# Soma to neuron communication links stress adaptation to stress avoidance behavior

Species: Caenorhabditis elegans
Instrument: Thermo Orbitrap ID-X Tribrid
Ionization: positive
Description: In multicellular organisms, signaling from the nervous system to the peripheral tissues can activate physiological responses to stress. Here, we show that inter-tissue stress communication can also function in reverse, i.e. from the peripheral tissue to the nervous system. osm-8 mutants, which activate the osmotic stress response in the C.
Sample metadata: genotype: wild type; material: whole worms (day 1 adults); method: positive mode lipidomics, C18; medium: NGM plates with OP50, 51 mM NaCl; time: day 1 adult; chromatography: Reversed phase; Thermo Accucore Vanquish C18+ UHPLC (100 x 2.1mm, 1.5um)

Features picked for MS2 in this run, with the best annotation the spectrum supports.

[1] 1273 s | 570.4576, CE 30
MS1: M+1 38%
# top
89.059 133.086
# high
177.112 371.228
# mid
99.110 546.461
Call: Likely formula C29H60O9 ([M+NH4]+, ion C29H64NO9+). Likely class: Organooxygen compounds. (p = 0.95).
Ranked candidates for C29H60O9 [M+NH4]+: CCCCCCCCCCCC(C)OCCOCCOCCOCCOCCOCCOCCOCCO (0.26) | CCCCCCCCCCCCCOCCOCCOCCOCCOCCOCCOCCOCCO (0.14) | CCCCCCCCCCC(CC)OCCOCCOCCOCCOCCOCCOCCOCCO (in silico) (0.04) | CCCCCCC(CCCCCC)OCCOCCOCCOCCOCCOCCOCCOCCO (in silico) (0.03) | something else (0.53)
Peak assignments: 177.112 C8H17O4+ | 133.086 C6H13O3+ | 89.059 C4H9O2+

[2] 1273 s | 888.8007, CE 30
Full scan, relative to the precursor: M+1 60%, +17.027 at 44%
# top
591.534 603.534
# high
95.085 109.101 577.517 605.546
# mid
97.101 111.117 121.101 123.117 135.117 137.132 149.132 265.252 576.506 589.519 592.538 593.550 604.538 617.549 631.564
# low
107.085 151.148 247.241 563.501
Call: Lipid: TG 53:3 (C56H102O6, [M+NH4]+).
Peak assignments: 631.564 C41H75O4+ | 617.549 C40H73O4+ | 603.534 C39H71O4+ | 593.550 C38H73O4+ | 591.534 C38H71O4+ | 589.519 C38H69O4+ | 577.517 C37H69O4+ | 265.252 C18H33O+ | 149.132 C11H17+ | 137.132 C10H17+ | 135.117 C10H15+ | 123.117 C9H15+ | 121.101 C9H13+ | 111.117 C8H15+ | 109.101 C8H13+ | 97.101 C7H13+ | 95.085 C7H11+

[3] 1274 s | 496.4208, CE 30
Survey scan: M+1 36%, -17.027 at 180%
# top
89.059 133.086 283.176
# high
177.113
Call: Likely formula C26H54O7 ([M+NH4]+, ion C26H58NO7+). Likely class: Organooxygen compounds. (p = 0.92).
Ranked candidates for C26H54O7 [M+NH4]+: 3,6,9,12,15,18-Hexaoxadotriacontan-1-ol, CCCCCCCCCCCCCCOCCOCCOCCOCCOCCOCCO (0.30) | CCCCCCCCCCCCC(C)OCCOCCOCCOCCOCCOCCO (in silico) (0.07) | something else (0.63)

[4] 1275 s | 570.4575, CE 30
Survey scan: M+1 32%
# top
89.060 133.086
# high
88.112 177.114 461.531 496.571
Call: The ion is C29H64NO9+. Likely class: Organooxygen compounds. (p = 0.97).
Peak assignments: 177.114 C11H15NO+• | 133.086 C6H13O3+ | 89.060 C4H9O2+

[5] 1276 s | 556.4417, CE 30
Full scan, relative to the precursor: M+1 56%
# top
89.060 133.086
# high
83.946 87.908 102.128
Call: The ion is C28H62NO9+. Likely class: Organooxygen compounds. (p = 1.00).
Peak assignments: 133.086 C6H13O3+ | 89.060 C4H9O2+

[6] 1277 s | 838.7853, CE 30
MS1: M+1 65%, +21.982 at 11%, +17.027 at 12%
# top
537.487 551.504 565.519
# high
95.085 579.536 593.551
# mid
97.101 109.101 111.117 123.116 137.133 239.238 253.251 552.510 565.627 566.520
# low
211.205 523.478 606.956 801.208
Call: triacylglycerol; TG 49:0; C52H100O6; [M+NH4]+.
Peak assignments: 593.551 C38H73O4+ | 565.627 C39H81O+ | 565.519 C36H69O4+ | 551.504 C35H67O4+ | 537.487 C34H65O4+ | 253.251 C17H33O+ | 137.133 C10H17+ | 123.116 C9H15+ | 111.117 C8H15+ | 109.101 C8H13+ | 97.101 C7H13+ | 95.085 C7H11+

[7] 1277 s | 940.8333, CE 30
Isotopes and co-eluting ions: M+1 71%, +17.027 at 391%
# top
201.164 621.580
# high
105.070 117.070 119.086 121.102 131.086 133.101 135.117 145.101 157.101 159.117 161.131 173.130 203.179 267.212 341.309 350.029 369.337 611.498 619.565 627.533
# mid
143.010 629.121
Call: Likely formula C60H106O6 ([M+NH4]+, ion C60H110NO6+). Likely class: Glycerolipids. (p = 1.00).
Peak assignments: 627.533 C41H71O4+ | 621.580 C40H77O4+ | 619.565 C40H75O4+ | 369.337 C26H43N+• | 203.179 C15H23+ | 201.164 C15H21+ | 161.131 C12H17+ | 159.117 C12H15+ | 157.101 C12H13+ | 145.101 C11H13+ | 135.117 C10H15+ | 133.101 C10H13+ | 131.086 C10H11+ | 121.102 C9H13+ | 119.086 C9H11+ | 117.070 C9H9+ | 105.070 C8H9+

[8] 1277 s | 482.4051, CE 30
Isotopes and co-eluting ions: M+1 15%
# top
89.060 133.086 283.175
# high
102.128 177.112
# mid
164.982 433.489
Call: Likely formula C25H52O7 ([M+NH4]+, ion C25H56NO7+). Likely class: Organooxygen compounds. (p = 0.93).
Ranked candidates for C25H52O7 [M+NH4]+: CCCCCCCCCCCCCOCCOCCOCCOCCOCCOCCO (0.28) | CCCCCCCCCCCC(C)OCCOCCOCCOCCOCCOCCO (in silico) (0.06) | something else (0.66)
Peak assignments: 283.175 C12H27O7+ loss of C13H29N

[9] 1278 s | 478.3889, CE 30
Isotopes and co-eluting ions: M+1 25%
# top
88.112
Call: Tentative composition C29H52NO4+. (p = 0.82).
Peak assignments: 88.112 C5H14N+

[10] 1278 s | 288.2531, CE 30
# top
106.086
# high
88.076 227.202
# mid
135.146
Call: Lauryl diethanolamide, CCCCCCCCCCCC(=O)N(CCO)CCO or a close isomer (C16H33NO3, [M+H]+). Likely class: Fatty Acyls. (p = 0.99).
Ranked candidates for C16H33NO3 [M+H]+: Lauryl diethanolamide, CCCCCCCCCCCC(=O)N(CCO)CCO (0.16) | something else (0.84)
Peak assignments: 106.086 C4H12NO2+ loss of C12H22O | 88.076 C4H10NO+

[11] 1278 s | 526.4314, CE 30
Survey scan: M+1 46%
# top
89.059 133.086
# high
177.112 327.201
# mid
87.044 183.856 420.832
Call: Likely formula C27H56O8 ([M+NH4]+, ion C27H60NO8+). Likely class: Organooxygen compounds. (p = 0.98).
Ranked candidates for C27H56O8 [M+NH4]+: CCCCCCCCCCCCCOCCOCCOCCOCCOCCOCCOCCO (0.19) | CCCCCCCCCCCC(C)OCCOCCOCCOCCOCCOCCOCCO (in silico) (0.10) | something else (0.71)
Peak assignments: 327.201 C14H31O8+ loss of C13H29N | 87.044 C4H7O2+

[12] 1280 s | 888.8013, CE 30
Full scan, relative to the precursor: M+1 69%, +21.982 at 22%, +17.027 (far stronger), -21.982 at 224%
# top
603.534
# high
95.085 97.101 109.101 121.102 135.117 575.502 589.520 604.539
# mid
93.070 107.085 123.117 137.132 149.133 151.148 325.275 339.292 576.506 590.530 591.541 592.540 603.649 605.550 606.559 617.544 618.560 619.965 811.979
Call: [M+NH4]+ of TG 53:3, C56H102O6 (rule-based lipid annotation).
Peak assignments: 605.550 C39H73O4+ | 603.534 C39H71O4+ | 575.502 C37H67O4+ | 151.148 C11H19+ | 149.133 C11H17+ | 137.132 C10H17+ | 135.117 C10H15+ | 123.117 C9H15+ | 121.102 C9H13+ | 109.101 C8H13+ | 107.085 C8H11+ | 97.101 C7H13+ | 95.085 C7H11+ | 93.070 C7H9+

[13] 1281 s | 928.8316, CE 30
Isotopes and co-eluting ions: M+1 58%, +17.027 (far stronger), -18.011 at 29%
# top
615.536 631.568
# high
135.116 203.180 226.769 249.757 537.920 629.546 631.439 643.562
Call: Level 3: TG 56:4 | C59H106O6 | [M+NH4]+.
Peak assignments: 135.116 C10H15+

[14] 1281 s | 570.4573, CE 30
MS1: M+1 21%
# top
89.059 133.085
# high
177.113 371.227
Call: Likely formula C29H60O9 ([M+NH4]+, ion C29H64NO9+). Likely class: Organooxygen compounds. (p = 0.96).
Ranked candidates for C29H60O9 [M+NH4]+: CCCCCCCCCCCC(C)OCCOCCOCCOCCOCCOCCOCCOCCO (0.26) | CCCCCCCCCCCCCOCCOCCOCCOCCOCCOCCOCCOCCO (0.14) | CCCCCCCCCCC(CC)OCCOCCOCCOCCOCCOCCOCCOCCO (in silico) (0.04) | CCCCCCC(CCCCCC)OCCOCCOCCOCCOCCOCCOCCOCCO (in silico) (0.03) | something else (0.53)
Peak assignments: 371.227 C16H35O9+ loss of C13H29N | 133.085 C6H13O3+ | 89.059 C4H9O2+

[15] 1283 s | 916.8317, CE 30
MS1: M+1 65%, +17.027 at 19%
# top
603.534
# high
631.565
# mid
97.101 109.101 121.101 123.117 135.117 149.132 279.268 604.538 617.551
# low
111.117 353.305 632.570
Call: triacylglycerol; TG 55:3; C58H106O6; [M+NH4]+. Only the total of carbons and double bonds is known.
Peak assignments: 631.565 C41H75O4+ | 617.551 C40H73O4+ | 603.534 C39H71O4+ | 279.268 C19H35O+ | 149.132 C11H17+ | 135.117 C10H15+ | 123.117 C9H15+ | 121.101 C9H13+ | 109.101 C8H13+ | 97.101 C7H13+

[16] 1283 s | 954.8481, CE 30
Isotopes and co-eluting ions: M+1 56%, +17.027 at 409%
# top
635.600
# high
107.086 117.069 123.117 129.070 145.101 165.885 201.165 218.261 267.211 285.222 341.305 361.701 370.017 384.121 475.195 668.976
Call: The ion is C61H112NO6+. Likely class: Glycerolipids. (p = 1.00).
Peak assignments: 635.600 C44H77NO+• | 341.305 C21H41O3+ | 285.222 C20H29O+ | 267.211 C20H27+ | 145.101 C11H13+ | 129.070 C10H9+ | 123.117 C9H15+ | 117.069 C9H9+ | 107.086 C8H11+

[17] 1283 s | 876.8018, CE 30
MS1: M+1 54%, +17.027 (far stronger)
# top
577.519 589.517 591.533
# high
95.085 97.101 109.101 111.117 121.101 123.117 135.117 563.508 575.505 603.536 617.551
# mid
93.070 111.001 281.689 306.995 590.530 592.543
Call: Level 3: TG 52:2 | C55H102O6 | [M+NH4]+. Sum composition; the individual chains are not resolved.
Peak assignments: 591.533 C38H71O4+ | 589.517 C38H69O4+ | 577.519 C37H69O4+ | 135.117 C10H15+ | 123.117 C9H15+ | 121.101 C9H13+ | 111.117 C8H15+ | 109.101 C8H13+ | 97.101 C7H13+ | 95.085 C7H11+ | 93.070 C7H9+

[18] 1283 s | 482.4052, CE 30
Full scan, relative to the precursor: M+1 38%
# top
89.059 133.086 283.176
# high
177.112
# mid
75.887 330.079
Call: Likely formula C25H52O7 ([M+NH4]+, ion C25H56NO7+). Likely class: Organooxygen compounds. (p = 0.93).
Ranked candidates for C25H52O7 [M+NH4]+: CCCCCCCCCCCCCOCCOCCOCCOCCOCCOCCO (0.28) | CCCCCCCCCCCC(C)OCCOCCOCCOCCOCCOCCO (in silico) (0.06) | something else (0.66)

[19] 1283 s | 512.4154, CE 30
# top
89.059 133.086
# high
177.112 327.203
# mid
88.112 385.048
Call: Likely formula C26H54O8 ([M+NH4]+, ion C26H58NO8+). Likely class: Organooxygen compounds. (p = 0.96).
Ranked candidates for C26H54O8 [M+NH4]+: Dodecylheptaglycol, CCCCCCCCCCCCOCCOCCOCCOCCOCCOCCOCCO (0.30) | CCCCCCCCCCC(C)OCCOCCOCCOCCOCCOCCOCCO (in silico) (0.05) | something else (0.65)
Peak assignments: 177.112 C8H17O4+ | 133.086 C6H13O3+ | 89.059 C4H9O2+

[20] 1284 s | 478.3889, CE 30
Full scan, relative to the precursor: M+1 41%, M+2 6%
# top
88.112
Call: The ion is C29H52NO4+. Likely class: Steroids and steroid derivatives. (p = 0.93).
Peak assignments: 88.112 C5H14N+
